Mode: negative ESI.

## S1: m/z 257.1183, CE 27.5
91.0553   8 C7H7- (C9H10O3 lost)
123.0089   8
136.0530   23 C8H8O2-•
137.0244   16 C7H5O3- (C9H12 lost)
138.0324   9 C7H6O3-•
151.0399   3 C8H7O3- (C8H10 lost)
151.0763   4 C9H11O2- (C7H6O lost)
181.1023   11 C14H13- (C2H4O3 lost)
185.0971   14 C13H13O- (C3H4O2 lost)
219.8453   6
221.8424   11
225.0926   6 C15H13O2- (CH4O lost)
229.0868   21 C14H13O3- (C2H4 lost)
257.1180   100 C16H17O3- (precursor)
Assignment: The ion is C16H17O3-.

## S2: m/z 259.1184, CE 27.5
59.0138   25 C2H3O2-
121.0296   1
137.0969   6 C9H13O- (C3H6O5 lost)
155.1077   100 C9H15O2- (C3H4O4 lost)
156.1108   2
171.1026   17 C9H15O3- (C3H4O3 lost)
181.0873   1
199.0974   27 C10H15O4- (C2H4O2 lost)
217.1080   78 C10H17O5- (C2H2O lost)
218.1121   3
227.0721   1
259.1186   17 C12H19O6- (precursor)
Assignment: The ion is C12H19O6-.

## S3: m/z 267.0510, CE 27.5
59.0137   3
71.0138   44 C3H3O2- (C9H8O5 lost)
85.0294   2
87.0090   1
93.0346   7 C6H5O- (C6H6O6 lost)
107.0499   1
113.0245   3
115.0038   23 C4H3O4- (C8H8O3 lost)
121.0295   2
135.0449   1
151.0401   100 C8H7O3- (C4H4O4 lost)
152.0434   3
227.1293   1
Assignment: The ion is C12H11O7-.

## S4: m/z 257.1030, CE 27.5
59.0138   50 C2H3O2- (C10H14O4 lost)
72.9931   5 C2HO3- (C10H16O3 lost)
125.0975   4
135.0453   3
135.0816   5 C9H11O- (C3H6O5 lost)
153.0921   100 C9H13O2- (C3H4O4 lost)
154.0957   4
161.0243   5 C9H5O3- (C3H12O3 lost)
169.0867   6 C9H13O3- (C3H4O3 lost)
171.1029   4 C9H15O3- (C3H2O3 lost)
187.0765   3
197.0820   19 C10H13O4- (C2H4O2 lost)
215.0923   79 C10H15O5- (C2H2O lost)
257.1037   17 C12H17O6- (precursor)
Assignment: The ion is C12H17O6-.

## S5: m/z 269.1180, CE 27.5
152.0123   2
165.0019   2
186.9560   1
197.0610   1
209.0965   1
210.1045   5
211.0771   2
225.0924   1
226.0986   1
239.0712   2
253.0870   8 C16H13O3- (CH4 lost)
254.0948   100 C16H14O3-•
255.0979   4
269.1180   63 C17H17O3- (precursor)
Assignment: The ion is C17H17O3-.

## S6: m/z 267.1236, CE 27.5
57.0345   3
59.0138   100 C2H3O2-
60.0171   1
71.0502   2
73.0295   1
83.0505   1
87.0086   2
96.9600   2
161.1338   2
163.1127   2
207.1024   3
223.1339   43 C13H19O3- (CO2 lost)
224.1376   2
267.1240   5 C14H19O5- (precursor)
Assignment: Ion C14H19O5-, likely [M-H]- of C14H20O5; structure open.

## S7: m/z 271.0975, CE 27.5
93.0346   5 C6H5O- (C10H10O3 lost)
106.0424   9 C7H6O-•
108.0217   17 C6H4O2-•
121.0294   7 C7H5O2- (C9H10O2 lost)
122.0374   47 C7H6O2-•
137.0608   65 C8H9O2- (C8H6O2 lost)
150.0323   65 C8H6O3-•
165.0556   87 C9H9O3- (C7H6O lost)
221.0607   6 C15H9O2- (CH6O2 lost)
239.0715   14 C15H11O3- (CH4O lost)
241.0509   9 C14H9O4- (C2H6 lost)
243.1024   81 C15H15O3- (CO lost)
256.0739   14 C15H12O4-•
271.0975   100 C16H15O4- (precursor)
Assignment: The ion is C16H15O4-.

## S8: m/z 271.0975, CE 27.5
108.0216   7
122.0374   7
150.0321   7
197.0599   2
213.0558   6 C13H9O3- (C3H6O lost)
226.0272   5
240.0423   8
241.0504   48 C14H9O4- (C2H6 lost)
242.0538   2
243.1013   3
255.0663   21 C15H11O4- (CH4 lost)
256.0739   100 C15H12O4-•
257.0768   4
271.0975   66 C16H15O4- (precursor)
Assignment: The ion is C16H15O4-.

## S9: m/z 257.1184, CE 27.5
111.0451   3
123.0452   31 C7H7O2- (C9H10O lost)
151.0401   80 C8H7O3- (C8H10 lost)
152.0480   31 C8H8O3-•
153.0557   5 C8H9O3- (C8H8 lost)
201.0916   3
219.8454   3
221.8424   8
224.0846   6
239.1077   17 C16H15O2- (H2O lost)
242.0602   5
242.0948   100 C15H14O3-•
243.0987   4
257.1183   79 C16H17O3- (precursor)
Assignment: The ion is C16H17O3-.

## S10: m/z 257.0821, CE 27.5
81.0346   6 C5H5O- (C10H8O3 lost)
121.0294   3
122.0374   45 C7H6O2-•
123.0456   8 C7H7O2- (C8H6O2 lost)
151.0407   4
151.0765   16
169.1024   4 C13H13- (C2O4 lost)
171.0816   15 C12H11O- (C3H2O3 lost)
213.0921   93 C14H13O2- (CO2 lost)
214.0957   3
219.8449   4
221.8422   8
229.0868   4 C14H13O3- (CO lost)
257.0819   100 C15H13O4- (precursor)
Assignment: The ion is C15H13O4-.

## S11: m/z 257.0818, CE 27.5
122.0374   5 C7H6O2-•
145.0658   13 C10H9O- (C5H4O3 lost)
149.0607   6 C9H9O2- (C6H4O2 lost)
151.0764   10
161.0972   19
173.0607   15 C11H9O2- (C4H4O2 lost)
187.0766   8 C12H11O2- (C3H2O2 lost)
189.0920   13
197.0607   19 C13H9O2- (C2H4O2 lost)
213.0557   17 C13H9O3- (C2H4O lost)
213.0913   8 C14H13O2- (CO2 lost)
229.0868   49 C14H13O3- (CO lost)
241.0505   25 C14H9O4- (CH4 lost)
257.0818   100 C15H13O4- (precursor)
Assignment: The ion is C15H13O4-.

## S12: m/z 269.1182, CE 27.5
209.0974   1
210.1049   6
211.0762   3
225.0919   2
226.0955   2
239.0713   3
253.0869   5 C16H13O3- (CH4 lost)
254.0946   100 C16H14O3-•
255.0981   5
269.1180   49 C17H17O3- (precursor)
Assignment: The ion is C17H17O3-.

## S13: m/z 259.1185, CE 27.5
59.0138   27 C2H3O2-
137.0972   6 C9H13O- (C3H6O5 lost)
153.0553   1
155.1078   100 C9H15O2- (C3H4O4 lost)
156.1109   3
161.0243   1
171.1027   17 C9H15O3- (C3H4O3 lost)
197.1185   3
199.0975   32 C10H15O4- (C2H4O2 lost)
217.1080   69 C10H17O5- (C2H2O lost)
218.1117   2
259.1185   15 C12H19O6- (precursor)
Assignment: The ion is C12H19O6-.

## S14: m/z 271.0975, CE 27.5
197.0606   4
199.0403   2
213.0557   14 C13H9O3- (C3H6O lost)
223.0400   5
224.0472   3
225.0557   7 C14H9O3- (C2H6O lost)
226.0270   8
240.0429   7
241.0506   100 C14H9O4- (C2H6 lost)
242.0536   4
255.0662   7 C15H11O4- (CH4 lost)
256.0741   55 C15H12O4-•
257.0770   2
271.0976   85 C16H15O4- (precursor)
Assignment: The ion is C16H15O4-.

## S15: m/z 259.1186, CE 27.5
59.0138   32 C2H3O2-
83.0502   6 C5H7O- (C7H12O5 lost)
109.0660   1
137.0972   12 C9H13O- (C3H6O5 lost)
155.1078   36 C9H15O2- (C3H4O4 lost)
181.0869   7 C10H13O3- (C2H6O3 lost)
199.0976   100 C10H15O4- (C2H4O2 lost)
200.1014   2
217.1087   3
259.1183   4 C12H19O6- (precursor)
Assignment: The ion is C12H19O6-.

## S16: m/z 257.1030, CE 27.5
59.0138   42 C2H3O2- (C10H14O4 lost)
69.0924   3
72.9930   3
135.0453   5 C8H7O2- (C4H10O4 lost)
135.0814   5 C9H11O- (C3H6O5 lost)
153.0921   100 C9H13O2- (C3H4O4 lost)
154.0954   3
169.0872   3
171.1027   3
176.0403   16
179.0350   5 C9H7O4- (C3H10O2 lost)
197.0817   14 C10H13O4- (C2H4O2 lost)
215.0923   47 C10H15O5- (C2H2O lost)
257.1035   12 C12H17O6- (precursor)
Assignment: The ion is C12H17O6-.

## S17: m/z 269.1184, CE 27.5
225.0922   2
226.0960   6
253.0870   16 C16H13O3- (CH4 lost)
254.0946   88 C16H14O3-•
255.0980   4
269.1180   100 C17H17O3- (precursor)
Assignment: The ion is C17H17O3-.

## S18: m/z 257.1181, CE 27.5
93.0346   1
106.0424   43 C7H6O-•
107.0453   1
120.0216   1
121.0295   2 C7H5O2- (C9H12O lost)
122.0373   1
136.0530   9 C8H8O2-•
138.0322   2
149.0243   1
151.0401   4 C8H7O3- (C8H10 lost)
151.0764   9 C9H11O2- (C7H6O lost)
210.0686   2
221.8423   1
257.1183   100 C16H17O3- (precursor)
Assignment: The ion is C16H17O3-.

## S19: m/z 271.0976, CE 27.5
91.0189   3
108.0218   2
121.0296   5 C7H5O2- (C9H10O2 lost)
122.0374   25 C7H6O2-•
150.0323   13 C8H6O3-•
150.0686   3 C9H10O2-•
165.0195   3 C8H5O4- (C8H10 lost)
165.0921   4
184.0527   1
238.0639   2
243.1025   4 C15H15O3- (CO lost)
255.0661   5 C15H11O4- (CH4 lost)
269.0819   5
271.0975   100 C16H15O4- (precursor)
Assignment: The ion is C16H15O4-.

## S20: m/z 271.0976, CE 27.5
106.0424   2
108.0217   7 C6H4O2-•
121.0294   8 C7H5O2- (C9H10O2 lost)
122.0374   35 C7H6O2-•
149.0238   1
150.0323   39 C8H6O3-•
150.0686   13 C9H10O2-•
165.0922   2
195.1184   2
239.1072   2
241.0496   3
243.1025   18 C15H15O3- (CO lost)
256.0703   6
271.0974   100 C16H15O4- (precursor)
Assignment: The ion is C16H15O4-.

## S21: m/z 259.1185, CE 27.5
59.0138   19 C2H3O2-
121.0296   1
127.1128   1
137.0972   8 C9H13O- (C3H6O5 lost)
153.0557   1
155.1077   100 C9H15O2- (C3H4O4 lost)
156.1112   2
171.1026   25 C9H15O3- (C3H4O3 lost)
181.0872   2
199.0974   36 C10H15O4- (C2H4O2 lost)
217.1079   94 C10H17O5- (C2H2O lost)
218.1120   3
259.1186   18 C12H19O6- (precursor)
Assignment: The ion is C12H19O6-.

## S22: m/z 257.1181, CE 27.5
93.0345   1
106.0424   41 C7H6O-•
107.0456   1
120.0218   1
121.0295   2 C7H5O2- (C9H12O lost)
136.0529   9 C8H8O2-•
138.0323   2
149.0243   1
151.0401   4 C8H7O3- (C8H10 lost)
151.0764   9 C9H11O2- (C7H6O lost)
210.0685   2
227.0714   1
242.0946   1
257.1182   100 C16H17O3- (precursor)
Assignment: The ion is C16H17O3-. Likely class: Stilbenes.

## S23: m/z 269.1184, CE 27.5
152.0116   4
186.9565   2
210.1051   4
211.0761   2
225.0557   1
225.0916   2
226.0965   3
239.0707   2
253.0867   7 C16H13O3- (CH4 lost)
254.0946   100 C16H14O3-•
255.0986   5
269.1179   60 C17H17O3- (precursor)
Assignment: The ion is C17H17O3-.

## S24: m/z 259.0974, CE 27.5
81.0345   1
93.0346   5 C6H5O- (C9H10O3 lost)
108.0217   1
121.0296   100 C7H5O2- (C8H10O2 lost)
122.0376   15 C7H6O2-•
123.0453   10 C7H7O2- (C8H8O2 lost)
160.0532   1
182.0737   3
226.0636   1
243.0660   2
244.0739   87 C14H12O4-•
245.0774   4
259.0973   40 C15H15O4- (precursor)
Assignment: The ion is C15H15O4-.

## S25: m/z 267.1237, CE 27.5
54.9897   1
57.0344   3
59.0138   100 C2H3O2-
61.9882   1
71.0502   2
79.9574   4
80.9654   1
87.0089   2
161.1335   3
195.1390   2
207.1026   2
223.1341   46 C13H19O3- (CO2 lost)
236.0960   2
267.1244   5 C14H19O5- (precursor)
Assignment: Ion C14H19O5-, likely [M-H]- of C14H20O5; structure open.

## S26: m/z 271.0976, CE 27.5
95.0139   15 C5H3O2- (C11H12O2 lost)
108.0218   5 C6H4O2-•
122.0373   12 C7H6O2-•
123.0089   3
133.0295   23 C8H5O2- (C8H10O2 lost)
165.0556   3 C9H9O3- (C7H6O lost)
213.0557   5 C13H9O3- (C3H6O lost)
223.0765   4 C15H11O2- (CH4O2 lost)
225.0559   8 C14H9O3- (C2H6O lost)
241.0500   5 C14H9O4- (C2H6 lost)
253.0870   8 C16H13O3- (H2O lost)
255.0664   5 C15H11O4- (CH4 lost)
256.0740   15 C15H12O4-•
271.0975   100 C16H15O4- (precursor)
Assignment: The ion is C16H15O4-.

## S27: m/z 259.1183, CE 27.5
59.0137   10 C2H3O2-
71.0138   6 C3H3O2- (C9H16O4 lost)
71.0502   5 C4H7O- (C8H12O5 lost)
73.0295   6 C3H5O2- (C9H14O4 lost)
97.0659   5 C6H9O- (C6H10O5 lost)
101.0607   7 C5H9O2- (C7H10O4 lost)
113.0610   6 C6H9O2- (C6H10O4 lost)
115.0401   11 C5H7O3- (C7H12O3 lost)
145.0506   5 C6H9O4- (C6H10O2 lost)
179.1074   5 C11H15O2- (CH4O4 lost)
197.1181   6 C11H17O3- (CH2O3 lost)
215.1287   8 C11H19O4- (CO2 lost)
241.1079   9 C12H17O5- (H2O lost)
259.1184   100 C12H19O6- (precursor)
Assignment: The ion is C12H19O6-.

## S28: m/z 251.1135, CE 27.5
55.0187   9 C3H3O- (C7H16O6 lost)
59.0138   83 C2H3O2- (C8H16O5 lost)
71.0138   100 C3H3O2- (C7H16O5 lost)
73.0294   38 C3H5O2- (C7H14O5 lost)
83.0138   18 C4H3O2- (C6H16O5 lost)
85.0295   49 C4H5O2- (C6H14O5 lost)
89.0244   18 C3H5O3- (C7H14O4 lost)
95.0138   8 C5H3O2- (C5H16O5 lost)
99.0087   12 C4H3O3- (C6H16O4 lost)
101.0244   90 C4H5O3- (C6H14O4 lost)
113.0244   43 C5H5O3- (C5H14O4 lost)
159.0299   10
161.0455   53 C6H9O5- (C4H10O2 lost)
251.1133   34 C10H19O7- (precursor)
Assignment: Ion C10H19O7-, likely [M-H]- of C10H20O7; structure open.

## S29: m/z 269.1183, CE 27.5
119.0502   7 C8H7O- (C9H10O2 lost)
149.0607   2 C9H9O2- (C8H8O lost)
150.0687   8 C9H10O2-•
152.0112   1
178.0636   13 C10H10O3-•
193.0507   2
197.0976   4 C14H13O- (C3H4O2 lost)
210.0526   2
223.1123   1 C16H15O- (CH2O2 lost)
241.1233   11 C16H17O2- (CO lost)
251.2015   2
254.0947   4 C16H14O3-•
267.1026   5
269.1181   100 C17H17O3- (precursor)
Assignment: The ion is C17H17O3-.

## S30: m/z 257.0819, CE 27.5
91.0553   16 C7H7- (C8H6O4 lost)
123.0090   21
125.0243   6 C6H5O3- (C9H8O lost)
136.0531   42 C8H8O2-•
137.0245   35 C7H5O3- (C8H8O lost)
138.0324   20 C7H6O3-•
151.0764   8
181.1023   19
185.0972   28 C13H13O- (C2O3 lost)
219.8449   11
221.8424   19
225.0923   12
229.0869   49 C14H13O3- (CO lost)
257.0823   100 C15H13O4- (precursor)
Assignment: The ion is C15H13O4-.

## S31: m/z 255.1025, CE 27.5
91.0552   1
135.0452   8 C8H7O2- (C8H8O lost)
136.0529   60 C8H8O2-•
137.0568   1
152.9174   1
163.0392   1
164.0478   31 C9H8O3-•
165.0517   1
194.9281   1
219.8452   7
227.1076   38 C15H15O2- (CO lost)
228.1110   1
240.0788   1
255.1024   100 C16H15O3- (precursor)
Assignment: The ion is C16H15O3-. Likely class: Stilbenes.

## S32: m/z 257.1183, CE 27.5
93.0344   3 C6H5O- (C10H12O2 lost)
106.0425   11 C7H6O-•
122.0370   2
133.0293   2
135.0452   4 C8H7O2- (C8H10O lost)
136.0530   44 C8H8O2-•
151.0764   61 C9H11O2- (C7H6O lost)
152.0800   2
161.0245   5 C9H5O3- (C7H12 lost)
213.0922   6 C14H13O2- (C2H4O lost)
219.8457   10
220.8453   3
221.8423   23
257.1182   100 C16H17O3- (precursor)
Assignment: The ion is C16H17O3-.

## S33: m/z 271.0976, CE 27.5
71.0502   4 C4H7O-
79.0188   4 C5H3O- (C11H12O3 lost)
95.0503   8 C6H7O- (C10H8O3 lost)
97.0295   3 C5H5O2- (C11H10O2 lost)
108.0217   4 C6H4O2-•
121.0296   3 C7H5O2- (C9H10O2 lost)
122.0375   3 C7H6O2-•
139.0401   13 C7H7O3- (C9H8O lost)
165.0193   5 C8H5O4- (C8H10 lost)
173.0604   4 C11H9O2- (C5H6O2 lost)
185.0970   6 C13H13O- (C3H2O3 lost)
227.1078   25 C15H15O2- (CO2 lost)
253.0869   5 C16H13O3- (H2O lost)
271.0977   100 C16H15O4- (precursor)
Assignment: The ion is C16H15O4-.

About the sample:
Source given for the study: Stemona japonica
Acquired on: Q Exactive
Title: Reference metabolome of Stemona japonica, several tissues, redundant spectra removed
